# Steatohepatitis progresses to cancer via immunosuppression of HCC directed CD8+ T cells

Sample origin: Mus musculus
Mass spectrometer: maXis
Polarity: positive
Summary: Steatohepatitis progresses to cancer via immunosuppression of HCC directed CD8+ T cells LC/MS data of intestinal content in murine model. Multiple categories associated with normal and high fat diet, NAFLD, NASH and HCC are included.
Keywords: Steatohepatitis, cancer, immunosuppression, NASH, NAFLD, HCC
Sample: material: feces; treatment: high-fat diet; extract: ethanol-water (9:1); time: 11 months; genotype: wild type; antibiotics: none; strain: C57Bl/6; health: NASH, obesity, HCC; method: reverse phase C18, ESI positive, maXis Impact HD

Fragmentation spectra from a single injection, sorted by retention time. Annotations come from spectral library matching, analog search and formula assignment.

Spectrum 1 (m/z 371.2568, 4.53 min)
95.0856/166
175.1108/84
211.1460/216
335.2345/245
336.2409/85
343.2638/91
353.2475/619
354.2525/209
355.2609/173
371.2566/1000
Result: Ion formula C24H35O3+; adduct and structure open. May be an in-source fragment.
Peak formulas, by exact mass: 371.2566 precursor | 353.2475 C24H33O2+ (loss of H2O) | 343.2638 C23H35O2+ (loss of CO) | 336.2409 C24H32O+• | 335.2345 C24H31O+ (loss of 2 H2O) | 211.1460 C16H19+ | 175.1108 C12H15O+ | 95.0856 C7H11+

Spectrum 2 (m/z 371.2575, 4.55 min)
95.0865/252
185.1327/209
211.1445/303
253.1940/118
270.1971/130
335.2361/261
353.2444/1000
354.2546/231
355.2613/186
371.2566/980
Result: Ion formula C24H35O3+; adduct and structure open. May be an in-source fragment.
Peak formulas, by exact mass: 354.2546 C24H34O2+• | 353.2444 C24H33O2+ (loss of H2O) | 335.2361 C24H31O+ (loss of 2 H2O) | 270.1971 C19H26O+• | 253.1940 C19H25+ | 185.1327 C14H17+

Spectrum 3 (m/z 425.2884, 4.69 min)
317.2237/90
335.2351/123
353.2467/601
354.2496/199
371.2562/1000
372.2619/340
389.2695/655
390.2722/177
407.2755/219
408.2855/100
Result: Ion formula C24H41O6+; adduct and structure open. Likely class: Steroids and steroid derivatives.
Peak formulas, by exact mass: 408.2855 C24H40O5+• | 407.2755 C24H39O5+ (loss of H2O) | 389.2695 C24H37O4+ (loss of 2 H2O) | 371.2562 C24H35O3+ (loss of 3 H2O) | 353.2467 C24H33O2+ (loss of H8O4) | 335.2351 C24H31O+ (loss of H10O5)

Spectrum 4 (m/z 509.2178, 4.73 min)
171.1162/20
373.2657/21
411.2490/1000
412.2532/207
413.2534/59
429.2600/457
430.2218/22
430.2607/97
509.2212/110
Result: C24H38NaO8S+; most likely C24H38O8S as [M+Na]+. No structure assigned. Likely class: Steroids and steroid derivatives.
Peak formulas, by exact mass: 509.2212 precursor | 429.2600 C24H38NaO5+ (loss of SO3) | 411.2490 C24H36NaO4+ (loss of H2O4S)
Possible structures for C24H38O8S [M+Na]+ (probability): CC(CCC(=O)O)C1CCC2C3C(O)CC4CC(OS(=O)(=O)O)CCC4(C)C3CC(=O)C12C (in silico) (0.13) | CC(CCC(=O)O)C1CCC2C3C(OS(=O)(=O)O)CC4CC(=O)CCC4(C)C3CC(O)C12C (0.13) | CC(CCC(=O)O)C1CCC2C3C(=O)CC4CC(O)CCC4(C)C3CC(OS(=O)(=O)O)C12C (in silico) (0.03) | not listed (0.71)

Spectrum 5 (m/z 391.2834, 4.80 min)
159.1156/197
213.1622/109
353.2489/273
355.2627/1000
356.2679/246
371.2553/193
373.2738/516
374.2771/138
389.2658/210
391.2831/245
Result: Ion formula C24H39O4+; adduct and structure open.
Peak formulas, by exact mass: 391.2831 precursor | 373.2738 C24H37O3+ (loss of H2O) | 355.2627 C24H35O2+ (loss of 2 H2O) | 213.1622 C16H21+ | 159.1156 C12H15+

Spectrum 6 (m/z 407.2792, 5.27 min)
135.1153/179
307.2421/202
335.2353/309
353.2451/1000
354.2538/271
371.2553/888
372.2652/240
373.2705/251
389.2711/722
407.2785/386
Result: C24H39O5+; most likely C24H38O5 as [M+H]+. No structure assigned.
Peak formulas, by exact mass: 407.2785 precursor | 372.2652 C24H36O3+• | 371.2553 C24H35O3+ (loss of 2 H2O) | 354.2538 C24H34O2+• | 353.2451 C24H33O2+ (loss of 3 H2O) | 335.2353 C24H31O+ (loss of H8O4) | 307.2421 C23H31+ | 135.1153 C10H15+
Possible structures for C24H38O5 [M+H]+ (probability): 7-Ketodeoxycholic acid, CC(CCC(=O)O)C1CCC2C3C(=O)CC4CC(O)CCC4(C)C3CC(O)C12C (0.13) | 3alpha,12beta-Dihydroxy-11-oxo-5beta-cholan-24-oic Acid, CC(CCC(=O)O)C1CCC2C3CCC4CC(O)CCC4(C)C3C(=O)C(O)C12C (0.09) | CC(CCC(=O)O)C1CCC2C3C(O)CC4CC(O)CCC4(C)C3C(=O)CC12C (0.08) | 3alpha,9alpha-Dihydroxy-11-oxo-5beta-cholan-24-oic Acid, CC(CCC(=O)O)C1CCC2C3CCC4CC(O)CCC4(C)C3(O)C(=O)CC12C (0.08) | CC(CCC(=O)O)C1CCC2C3C(=O)C(O)C4CC(O)CCC4(C)C3CCC12C (0.07) | not listed (0.55)

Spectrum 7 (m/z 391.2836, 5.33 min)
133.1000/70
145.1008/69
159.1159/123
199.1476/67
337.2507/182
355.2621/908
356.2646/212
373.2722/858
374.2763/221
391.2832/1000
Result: Ion formula C24H39O4+; adduct and structure open. Likely class: Steroids and steroid derivatives.
Peak formulas, by exact mass: 391.2832 precursor | 373.2722 C24H37O3+ (loss of H2O) | 355.2621 C24H35O2+ (loss of 2 H2O) | 337.2507 C24H33O+ (loss of 3 H2O) | 199.1476 C15H19+ | 159.1159 C12H15+ | 145.1008 C11H13+ | 133.1000 C10H13+

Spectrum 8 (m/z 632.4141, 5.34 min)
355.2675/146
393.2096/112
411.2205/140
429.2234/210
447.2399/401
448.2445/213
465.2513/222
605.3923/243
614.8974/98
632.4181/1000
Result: Precursor ion composition C35H51FN9O+; no structure assigned.
Peak formulas, by exact mass: 632.4181 precursor | 605.3923 C33H48FN9O+• | 465.2513 C24H30FN8O+ | 448.2445 C24H29FN8+• | 447.2399 C24H28FN8+ | 429.2234 C24H27N7O+• | 411.2205 C28H28FN2+ | 393.2096 C23H26FN4O+ | 355.2675 C24H34FN+•

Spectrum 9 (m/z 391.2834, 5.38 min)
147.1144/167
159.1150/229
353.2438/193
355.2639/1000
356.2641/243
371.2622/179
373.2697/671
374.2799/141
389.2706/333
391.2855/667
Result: Ion formula C24H39O4+; adduct and structure open.
Peak formulas, by exact mass: 391.2855 precursor | 374.2799 C24H38O3+• | 373.2697 C24H37O3+ (loss of H2O) | 355.2639 C24H35O2+ (loss of 2 H2O) | 159.1150 C12H15+

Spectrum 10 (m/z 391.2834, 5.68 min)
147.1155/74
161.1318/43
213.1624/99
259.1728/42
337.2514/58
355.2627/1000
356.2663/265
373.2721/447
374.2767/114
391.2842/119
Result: Ion formula C24H39O4+; adduct and structure open. Likely class: Steroids and steroid derivatives.
Peak formulas, by exact mass: 391.2842 precursor | 373.2721 C24H37O3+ (loss of H2O) | 355.2627 C24H35O2+ (loss of 2 H2O) | 337.2514 C24H33O+ (loss of 3 H2O) | 213.1624 C16H21+ | 161.1318 C12H17+ | 147.1155 C11H15+

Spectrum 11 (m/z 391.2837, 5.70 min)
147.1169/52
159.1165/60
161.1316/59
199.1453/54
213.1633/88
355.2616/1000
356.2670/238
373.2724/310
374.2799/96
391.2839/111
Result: Ion formula C24H39O4+; adduct and structure open.
Peak formulas, by exact mass: 391.2839 precursor | 373.2724 C24H37O3+ (loss of H2O) | 355.2616 C24H35O2+ (loss of 2 H2O) | 213.1633 C16H21+ | 161.1316 C12H17+ | 159.1165 C12H15+ | 147.1169 C11H15+

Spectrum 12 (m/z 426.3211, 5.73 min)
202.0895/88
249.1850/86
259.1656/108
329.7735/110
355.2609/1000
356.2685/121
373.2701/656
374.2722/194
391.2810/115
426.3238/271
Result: Ion formula C24H44NO5+; adduct and structure open.
Peak formulas, by exact mass: 426.3238 precursor | 391.2810 C24H39O4+ (loss of H2O + NH3) | 373.2701 C24H37O3+ (loss of 2 H2O + NH3) | 356.2685 C24H36O2+• | 355.2609 C24H35O2+ (loss of H9NO3) | 249.1850 C16H25O2+
Possible structures for C24H40O5 [M+NH4]+ (probability): cholic acid, CC(CCC(=O)O)C1CCC2C3C(O)CC4CC(O)CCC4(C)C3CC(O)C12C (0.26) | 1,3,12-Trihydroxycholan-24-oic acid, CC(CCC(=O)O)C1CCC2C3CCC4CC(O)CC(O)C4(C)C3CC(O)C12C (0.05) | CC(CCC(=O)O)C1CC(O)C2C3CCC4CC(O)CCC4(C)C3C(O)CC12C (0.04) | avicholic acid, CC(CCC(=O)O)C1C(O)CC2C3C(O)CC4CC(O)CCC4(C)C3CCC21C (0.03) | not listed (0.62)

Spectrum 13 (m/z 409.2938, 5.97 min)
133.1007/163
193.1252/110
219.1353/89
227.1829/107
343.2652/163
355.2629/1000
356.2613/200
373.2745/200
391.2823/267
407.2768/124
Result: Ion formula C24H41O5+; adduct and structure open.
Peak formulas, by exact mass: 391.2823 C24H39O4+ (loss of H2O) | 373.2745 C24H37O3+ (loss of 2 H2O) | 355.2629 C24H35O2+ (loss of 3 H2O) | 219.1353 C14H19O2+ | 133.1007 C10H13+

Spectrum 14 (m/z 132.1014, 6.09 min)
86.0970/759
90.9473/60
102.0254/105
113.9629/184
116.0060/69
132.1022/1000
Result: C6H14NO2+; most likely C6H13NO2 as [M+H]+. No structure assigned. Likely class: Carboxylic acids and derivatives.
Peak formulas, by exact mass: 132.1022 precursor | 86.0970 C5H12N+ (loss of CH2O2)
Possible structures for C6H13NO2 [M+H]+ (probability): Isoleucine, CCC(C)C(N)C(=O)O (0.30) | Leucine, CC(C)CC(N)C(=O)O (0.04) | not listed (0.66)

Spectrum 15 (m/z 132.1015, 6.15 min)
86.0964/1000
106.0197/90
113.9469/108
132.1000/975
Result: C6H14NO2+; most likely C6H13NO2 as [M+H]+. No structure assigned.
Peak formulas, by exact mass: 132.1000 precursor | 86.0964 C5H12N+ (loss of CH2O2)
Possible structures for C6H13NO2 [M+H]+ (probability): Isoleucine, CCC(C)C(N)C(=O)O (0.30) | Leucine, CC(C)CC(N)C(=O)O (0.04) | not listed (0.66)

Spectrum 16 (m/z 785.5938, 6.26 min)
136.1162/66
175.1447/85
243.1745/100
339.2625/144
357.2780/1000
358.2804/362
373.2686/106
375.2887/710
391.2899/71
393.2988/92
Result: Ion formula C48H81O8+; adduct and structure open.
Peak formulas, by exact mass: 393.2988 C24H41O4+ | 375.2887 C24H39O3+ | 357.2780 C24H37O2+ | 243.1745 C17H23O+

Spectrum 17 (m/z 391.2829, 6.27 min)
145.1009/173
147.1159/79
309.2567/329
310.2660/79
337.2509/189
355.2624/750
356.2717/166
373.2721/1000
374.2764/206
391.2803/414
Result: Formula C24H38O4, ion [M+H]+. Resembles 12-Ketolithocholic acid (C1CC2C(CC(=O)C3(C)C(C(C)CCC(=O)O)CCC23)C2(C)CCC(O)CC12) but not peak for peak; possibly an isomer.
Peak formulas, by exact mass: 391.2803 precursor | 373.2721 C24H37O3+ (loss of H2O) | 356.2717 C24H36O2+• | 355.2624 C24H35O2+ (loss of 2 H2O) | 337.2509 C24H33O+ (loss of 3 H2O) | 309.2567 C23H33+ (loss of CH6O4) | 145.1009 C11H13+

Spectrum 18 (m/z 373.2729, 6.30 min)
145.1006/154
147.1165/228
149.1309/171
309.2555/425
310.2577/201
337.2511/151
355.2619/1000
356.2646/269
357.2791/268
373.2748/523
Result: Ion formula C24H37O3+; adduct and structure open. Likely class: Steroids and steroid derivatives. May be an in-source fragment.
Peak formulas, by exact mass: 373.2748 precursor | 355.2619 C24H35O2+ (loss of H2O) | 337.2511 C24H33O+ (loss of 2 H2O) | 309.2555 C23H33+ (loss of CH2O2 + H2O) | 149.1309 C11H17+ | 147.1165 C11H15+ | 145.1006 C11H13+

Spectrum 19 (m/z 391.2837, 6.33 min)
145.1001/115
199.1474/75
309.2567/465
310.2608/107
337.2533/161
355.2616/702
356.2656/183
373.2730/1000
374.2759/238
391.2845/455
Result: 12-Ketolithocholic acid, C24H38O4, [M+H]+, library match (level 2). SMILES CC(CCC(=O)O)C1CCC2C3CCC4CC(O)CCC4(C)C3CC(=O)C12C.
Peak formulas, by exact mass: 391.2845 precursor | 373.2730 C24H37O3+ (loss of H2O) | 355.2616 C24H35O2+ (loss of 2 H2O) | 337.2533 C24H33O+ (loss of 3 H2O) | 309.2567 C23H33+ (loss of CH6O4) | 199.1474 C15H19+ | 145.1001 C11H13+

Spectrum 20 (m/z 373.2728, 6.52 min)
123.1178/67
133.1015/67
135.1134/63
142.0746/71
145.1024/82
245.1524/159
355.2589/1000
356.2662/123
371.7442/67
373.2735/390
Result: Ion formula C24H37O3+; adduct and structure open.
Peak formulas, by exact mass: 373.2735 precursor | 355.2589 C24H35O2+ (loss of H2O) | 245.1524 C16H21O2+ | 133.1015 C10H13+
